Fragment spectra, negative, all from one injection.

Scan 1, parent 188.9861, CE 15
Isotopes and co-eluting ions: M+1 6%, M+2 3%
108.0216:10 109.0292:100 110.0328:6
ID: Likely formula C6H6O5S ([M-H]-, ion C6H5O5S-). Observed at 125 s.
Possible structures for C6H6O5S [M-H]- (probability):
- Quinol sulfate, O=S(=O)(O)Oc1ccc(O)cc1: 0.19
- Dobesilic acid, O=S(=O)(O)c1cc(O)ccc1O: 0.09
- resorcinol sulfate, O=S(=O)(O)Oc1cccc(O)c1: 0.06
- not listed: 0.66
Peak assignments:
- 109.0292 C6H5O2-

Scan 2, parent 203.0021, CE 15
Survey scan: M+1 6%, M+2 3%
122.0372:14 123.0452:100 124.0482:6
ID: Likely formula C7H8O5S ([M-H]-, ion C7H7O5S-). Class: Organic sulfuric acids and derivatives. Observed at 163 s.
Possible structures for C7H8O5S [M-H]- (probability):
- 2-Methoxyphenol sulfate, COc1ccccc1OS(=O)(=O)O: 0.26
- 3-Methoxyphenol sulfate, COc1cccc(OS(=O)(=O)O)c1: 0.07
- not listed: 0.67
Peak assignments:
- 123.0452 C7H7O2-

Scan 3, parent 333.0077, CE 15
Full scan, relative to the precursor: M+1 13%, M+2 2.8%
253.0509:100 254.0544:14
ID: Likely formula C15H10O7S ([M-H]-, ion C15H9O7S-). Class: Isoflavonoids. Observed at 201 s.
Peak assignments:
- 253.0509 C15H9O4-

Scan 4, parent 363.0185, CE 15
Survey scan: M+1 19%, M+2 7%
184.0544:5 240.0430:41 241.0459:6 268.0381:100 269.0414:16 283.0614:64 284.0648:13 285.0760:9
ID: Likely formula C16H12O8S ([M-H]-, ion C16H11O8S-). Observed at 210 s.
Peak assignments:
- 283.0614 C16H11O5-

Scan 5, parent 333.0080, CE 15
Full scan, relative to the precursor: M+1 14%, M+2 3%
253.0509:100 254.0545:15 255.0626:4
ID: Likely formula C15H10O7S ([M-H]-, ion C15H9O7S-). Class: Isoflavonoids. Observed at 217 s.
Peak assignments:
- 253.0509 C15H9O4-

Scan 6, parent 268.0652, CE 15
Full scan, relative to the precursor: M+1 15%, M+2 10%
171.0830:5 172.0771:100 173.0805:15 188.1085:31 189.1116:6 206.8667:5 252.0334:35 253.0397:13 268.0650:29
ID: Likely formula C12H15NO4S ([M-H]-, ion C12H14NO4S-). Observed at 224 s.
Peak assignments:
- 171.0830 C12H11O-
- 172.0771 C11H10NO-
- 188.1085 C12H14NO-
- 252.0334 C11H10NO4S-
- 268.0650 C12H14NO4S- (precursor)

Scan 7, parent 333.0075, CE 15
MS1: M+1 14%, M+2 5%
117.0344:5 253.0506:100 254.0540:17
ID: Likely formula C15H10O7S ([M-H]-, ion C15H9O7S-). Class: Isoflavonoids. Observed at 226 s.
Peak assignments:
- 117.0344 C8H5O-
- 253.0506 C15H9O4-

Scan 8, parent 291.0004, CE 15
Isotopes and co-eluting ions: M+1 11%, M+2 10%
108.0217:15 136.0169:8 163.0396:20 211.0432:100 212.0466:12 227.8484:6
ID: Likely formula C10H12O6S2 ([M-H]-, ion C10H11O6S2-). Class: Organooxygen compounds. Observed at 228 s.
Possible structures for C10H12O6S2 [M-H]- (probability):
- CSCCC(=O)c1ccc(O)c(OS(=O)(=O)O)c1 (in silico): 0.14
- CSCCC(=O)c1ccc(OS(=O)(=O)O)c(O)c1 (in silico): 0.06
- not listed: 0.80
Peak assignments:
- 163.0396 C9H7O3-
- 211.0432 C10H11O3S-

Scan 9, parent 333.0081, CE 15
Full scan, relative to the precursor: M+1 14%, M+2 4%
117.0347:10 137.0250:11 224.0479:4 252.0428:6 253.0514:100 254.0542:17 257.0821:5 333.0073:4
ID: Likely formula C15H10O7S ([M-H]-, ion C15H9O7S-). Class: Isoflavonoids. Observed at 234 s.
Peak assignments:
- 117.0347 C8H5O-
- 137.0250 C7H5O3-
- 253.0514 C15H9O4-
- 333.0073 C15H9O7S- (precursor)

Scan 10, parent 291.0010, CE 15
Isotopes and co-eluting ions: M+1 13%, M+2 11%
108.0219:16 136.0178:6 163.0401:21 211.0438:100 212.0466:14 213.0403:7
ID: Likely formula C10H12O6S2 ([M-H]-, ion C10H11O6S2-). Class: Organooxygen compounds. Observed at 235 s.
Possible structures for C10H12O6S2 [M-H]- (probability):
- CSCCC(=O)c1ccc(O)c(OS(=O)(=O)O)c1 (in silico): 0.14
- CSCCC(=O)c1ccc(OS(=O)(=O)O)c(O)c1 (in silico): 0.06
- not listed: 0.80
Peak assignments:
- 163.0401 C9H7O3-
- 211.0438 C10H11O3S-
- 213.0403 C9H9O6-

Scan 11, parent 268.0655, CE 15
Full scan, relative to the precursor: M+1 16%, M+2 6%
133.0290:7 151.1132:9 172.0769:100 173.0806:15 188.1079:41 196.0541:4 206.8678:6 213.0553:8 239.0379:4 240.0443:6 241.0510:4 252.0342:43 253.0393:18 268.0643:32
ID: Likely formula C12H15NO4S ([M-H]-, ion C12H14NO4S-). Observed at 238 s.
Peak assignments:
- 133.0290 C8H5O2-
- 172.0769 C11H10NO-
- 188.1079 C12H14NO-
- 239.0379 C11H11O4S-
- 252.0342 C11H10NO4S-
- 268.0643 C12H14NO4S- (precursor)

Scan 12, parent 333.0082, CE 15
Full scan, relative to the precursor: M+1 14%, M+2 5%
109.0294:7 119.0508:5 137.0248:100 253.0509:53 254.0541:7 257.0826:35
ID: Likely formula C15H10O7S ([M-H]-, ion C15H9O7S-). Observed at 243 s.
Peak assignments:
- 137.0248 C7H5O3-
- 253.0509 C15H9O4-

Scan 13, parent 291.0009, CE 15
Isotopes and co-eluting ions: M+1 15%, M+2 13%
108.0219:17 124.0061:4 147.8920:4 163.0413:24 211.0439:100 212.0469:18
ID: Likely formula C10H12O6S2 ([M-H]-, ion C10H11O6S2-). Class: Organooxygen compounds. Observed at 245 s.
Possible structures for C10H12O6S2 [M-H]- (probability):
- CSCCC(=O)c1ccc(O)c(OS(=O)(=O)O)c1 (in silico): 0.14
- CSCCC(=O)c1ccc(OS(=O)(=O)O)c(O)c1 (in silico): 0.06
- not listed: 0.80
Peak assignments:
- 163.0413 C9H7O3-
- 211.0439 C10H11O3S-

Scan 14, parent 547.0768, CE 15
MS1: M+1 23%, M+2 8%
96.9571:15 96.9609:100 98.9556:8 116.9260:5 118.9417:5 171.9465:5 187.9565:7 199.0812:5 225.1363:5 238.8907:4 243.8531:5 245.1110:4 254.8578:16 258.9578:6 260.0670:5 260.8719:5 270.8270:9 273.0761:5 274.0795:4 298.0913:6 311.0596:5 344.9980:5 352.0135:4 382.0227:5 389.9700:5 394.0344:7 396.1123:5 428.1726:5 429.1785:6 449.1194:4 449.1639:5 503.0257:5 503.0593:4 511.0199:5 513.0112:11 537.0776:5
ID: Unassigned. Observed at 248 s.

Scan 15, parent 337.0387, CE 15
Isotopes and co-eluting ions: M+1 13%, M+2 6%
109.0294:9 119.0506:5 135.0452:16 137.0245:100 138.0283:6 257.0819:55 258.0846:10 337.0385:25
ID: Likely formula C15H14O7S ([M-H]-, ion C15H13O7S-). Observed at 266 s.
Peak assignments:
- 109.0294 C6H5O2-
- 119.0506 C8H7O-
- 135.0452 C8H7O2-
- 137.0245 C7H5O3-
- 257.0819 C15H13O4-
- 337.0385 C15H13O7S- (precursor)

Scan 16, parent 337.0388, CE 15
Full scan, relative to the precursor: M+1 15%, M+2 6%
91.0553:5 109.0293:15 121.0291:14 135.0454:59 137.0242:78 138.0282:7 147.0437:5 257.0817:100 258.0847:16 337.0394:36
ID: Likely formula C15H14O7S ([M-H]-, ion C15H13O7S-). Observed at 274 s.
Peak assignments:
- 91.0553 C7H7-
- 109.0293 C6H5O2-
- 121.0291 C7H5O2-
- 135.0454 C8H7O2-
- 137.0242 C7H5O3-
- 257.0817 C15H13O4-
- 337.0394 C15H13O7S- (precursor)

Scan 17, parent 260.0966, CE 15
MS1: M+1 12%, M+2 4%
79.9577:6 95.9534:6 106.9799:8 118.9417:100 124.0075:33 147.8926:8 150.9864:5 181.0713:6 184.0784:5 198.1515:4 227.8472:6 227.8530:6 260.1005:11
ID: Unknown. Observed at 277 s.

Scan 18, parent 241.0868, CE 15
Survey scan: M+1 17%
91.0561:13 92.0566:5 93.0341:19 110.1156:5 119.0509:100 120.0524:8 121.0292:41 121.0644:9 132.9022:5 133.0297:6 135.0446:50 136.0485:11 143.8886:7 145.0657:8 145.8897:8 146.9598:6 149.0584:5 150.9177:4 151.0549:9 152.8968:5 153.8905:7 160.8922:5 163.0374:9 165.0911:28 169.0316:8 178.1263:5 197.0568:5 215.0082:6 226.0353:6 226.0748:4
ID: Ion formula C15H13O3-; adduct and structure open. Observed at 305 s.
Peak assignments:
- 91.0561 C7H7-
- 93.0341 C6H5O-
- 119.0509 C8H7O-
- 121.0292 C7H5O2-
- 133.0297 C8H5O2-
- 135.0446 C8H7O2-
- 145.0657 C10H9O-
- 151.0549 C12H7-

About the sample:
Acquired on: Waters SYNAPT G2-S
